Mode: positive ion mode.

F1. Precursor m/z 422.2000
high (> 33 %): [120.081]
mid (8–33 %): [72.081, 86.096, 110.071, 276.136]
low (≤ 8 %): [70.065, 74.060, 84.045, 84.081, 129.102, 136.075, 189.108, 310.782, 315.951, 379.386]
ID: The ion is C17H29N5NaO6+. This ion alone may not settle the call. Confidence 0.90. Elutes at 39 s.
Fragment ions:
70.065: C4H8N+
72.081: C4H10N+
74.060: C3H8NO+
84.045: C4H6NO+
84.081: C5H10N+
86.096: C5H12N+
110.071: C5H8N3+
120.081: C8H10N+
129.102: C6H13N2O+
136.075: C8H10NO+
276.136: C14H18N3O3+

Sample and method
Organism or sample type: Mus musculus
Mass spectrometer: Q Exactive
Sample: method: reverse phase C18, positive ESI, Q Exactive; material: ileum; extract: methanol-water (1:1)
Study: ABX 3D Mouse Plates 1-16
Accession: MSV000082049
